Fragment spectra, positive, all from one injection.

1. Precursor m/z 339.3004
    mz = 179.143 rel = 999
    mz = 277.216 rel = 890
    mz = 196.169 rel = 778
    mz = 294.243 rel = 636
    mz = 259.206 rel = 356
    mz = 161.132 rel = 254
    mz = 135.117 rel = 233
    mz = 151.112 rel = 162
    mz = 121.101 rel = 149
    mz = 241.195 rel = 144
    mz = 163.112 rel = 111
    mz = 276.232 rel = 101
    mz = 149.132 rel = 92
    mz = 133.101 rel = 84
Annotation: The ion is C20H39N2O2+. This ion alone may not settle the call. Elutes at 6.9 min.
Assigned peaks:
  294.243 C18H32NO2+ loss of C2H7N
  276.232 C18H30NO+ loss of C2H9NO
  196.169 C12H22NO+
  179.143 C12H19O+
  163.112 C11H15O+
  161.132 C12H17+
  151.112 C10H15O+
  149.132 C11H17+

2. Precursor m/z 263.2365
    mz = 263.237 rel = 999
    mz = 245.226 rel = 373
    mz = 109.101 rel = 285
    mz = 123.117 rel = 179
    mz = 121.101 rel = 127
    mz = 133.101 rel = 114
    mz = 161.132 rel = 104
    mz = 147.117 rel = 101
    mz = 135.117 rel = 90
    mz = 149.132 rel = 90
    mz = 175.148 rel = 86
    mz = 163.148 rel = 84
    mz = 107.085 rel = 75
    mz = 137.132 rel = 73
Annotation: The ion is C18H31O+. Elutes at 7.0 min.
Assigned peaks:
  263.237 precursor
  245.226 C18H29+ loss of H2O
  175.148 C13H19+ loss of C5H12O
  163.148 C12H19+
  161.132 C12H17+
  149.132 C11H17+
  147.117 C11H15+
  137.132 C10H17+
  109.101 C8H13+
  107.085 C8H11+

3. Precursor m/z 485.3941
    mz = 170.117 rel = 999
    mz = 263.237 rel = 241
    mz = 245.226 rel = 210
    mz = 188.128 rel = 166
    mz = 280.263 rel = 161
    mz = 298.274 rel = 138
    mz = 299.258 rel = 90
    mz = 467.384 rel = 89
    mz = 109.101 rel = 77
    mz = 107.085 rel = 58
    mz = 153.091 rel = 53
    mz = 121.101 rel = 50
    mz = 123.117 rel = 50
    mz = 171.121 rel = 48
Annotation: The ion is C27H53N2O5+. Elutes at 7.0 min.
Assigned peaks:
  467.384 C27H51N2O4+ loss of H2O
  299.258 C18H35O3+
  298.274 C18H36NO2+
  280.263 C18H34NO+
  263.237 C18H31O+
  245.226 C18H29+
  188.128 C9H18NO3+
  170.117 C9H16NO2+
  153.091 C9H13O2+
  109.101 C8H13+
  107.085 C8H11+

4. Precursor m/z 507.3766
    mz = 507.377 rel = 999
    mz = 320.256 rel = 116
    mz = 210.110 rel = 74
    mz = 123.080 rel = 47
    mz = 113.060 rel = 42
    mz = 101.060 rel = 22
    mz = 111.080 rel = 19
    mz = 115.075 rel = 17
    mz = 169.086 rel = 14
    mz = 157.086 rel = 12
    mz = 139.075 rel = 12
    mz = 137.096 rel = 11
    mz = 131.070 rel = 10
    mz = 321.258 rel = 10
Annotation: The ion is C27H52N2NaO5+. This ion alone may not settle the call. Elutes at 7.0 min.
Assigned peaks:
  507.377 precursor
  320.256 C18H35NNaO2+
  210.110 C9H17NNaO3+
  169.086 C9H13O3+
  157.086 C8H13O3+
  139.075 C8H11O2+
  131.070 C6H11O3+
  115.075 C6H11O2+
  113.060 C6H9O2+
  111.080 C7H11O+
  101.060 C5H9O2+

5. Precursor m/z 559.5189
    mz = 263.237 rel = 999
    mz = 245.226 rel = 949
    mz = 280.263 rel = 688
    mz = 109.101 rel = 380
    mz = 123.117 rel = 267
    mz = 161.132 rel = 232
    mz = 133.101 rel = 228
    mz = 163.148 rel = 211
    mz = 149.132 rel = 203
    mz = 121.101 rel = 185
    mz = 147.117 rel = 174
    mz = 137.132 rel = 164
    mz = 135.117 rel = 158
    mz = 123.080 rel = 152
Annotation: The ion is C36H67N2O2+. Elutes at 7.1 min.
Assigned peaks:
  280.263 C18H34NO+
  263.237 C18H31O+
  245.226 C18H29+
  163.148 C12H19+
  161.132 C12H17+
  149.132 C11H17+
  147.117 C11H15+
  137.132 C10H17+
  109.101 C8H13+

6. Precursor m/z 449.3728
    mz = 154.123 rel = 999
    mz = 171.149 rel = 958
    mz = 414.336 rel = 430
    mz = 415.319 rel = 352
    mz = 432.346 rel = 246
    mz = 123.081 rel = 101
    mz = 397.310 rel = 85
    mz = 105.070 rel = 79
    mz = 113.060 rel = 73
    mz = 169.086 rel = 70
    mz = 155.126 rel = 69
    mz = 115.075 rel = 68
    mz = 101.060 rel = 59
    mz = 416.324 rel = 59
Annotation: Tentative composition C27H49N2O3+. Elutes at 7.2 min.
Assigned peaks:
  432.346 C27H46NO3+ loss of NH3
  414.336 C27H44NO2+ loss of H2O + NH3
  171.149 C9H19N2O+
  169.086 C9H13O3+
  154.123 C9H16NO+
  115.075 C6H11O2+
  113.060 C6H9O2+
  105.070 C8H9+
  101.060 C5H9O2+

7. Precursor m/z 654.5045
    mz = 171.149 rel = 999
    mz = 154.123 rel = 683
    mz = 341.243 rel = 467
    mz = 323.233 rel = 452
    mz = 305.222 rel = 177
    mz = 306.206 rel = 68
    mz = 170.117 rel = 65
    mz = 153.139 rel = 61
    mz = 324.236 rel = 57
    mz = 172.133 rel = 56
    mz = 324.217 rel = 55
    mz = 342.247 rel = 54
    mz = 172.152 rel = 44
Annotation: No annotation. Elutes at 7.3 min.

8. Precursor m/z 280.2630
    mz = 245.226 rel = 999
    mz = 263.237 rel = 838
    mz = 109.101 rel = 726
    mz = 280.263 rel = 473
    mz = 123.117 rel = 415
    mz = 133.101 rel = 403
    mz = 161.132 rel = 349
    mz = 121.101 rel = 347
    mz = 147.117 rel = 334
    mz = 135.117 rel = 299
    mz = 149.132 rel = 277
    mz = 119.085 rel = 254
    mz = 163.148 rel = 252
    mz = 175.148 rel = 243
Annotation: The ion is C18H34NO+. Elutes at 7.3 min.
Assigned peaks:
  280.263 precursor
  263.237 C18H31O+ loss of NH3
  245.226 C18H29+ loss of H2O + NH3
  163.148 C12H19+
  149.132 C11H17+
  147.117 C11H15+
  119.085 C9H11+
  109.101 C8H13+

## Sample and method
Sample origin: Streptomyces sp.
Acquired on: Q Exactive
Preparation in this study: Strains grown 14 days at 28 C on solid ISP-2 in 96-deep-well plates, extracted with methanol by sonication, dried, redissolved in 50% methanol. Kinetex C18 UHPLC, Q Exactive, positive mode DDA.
Medium: ISP-2 agar
Method: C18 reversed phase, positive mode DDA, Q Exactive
Material: culture extract
Time: 14 days
Extract: methanol
Title: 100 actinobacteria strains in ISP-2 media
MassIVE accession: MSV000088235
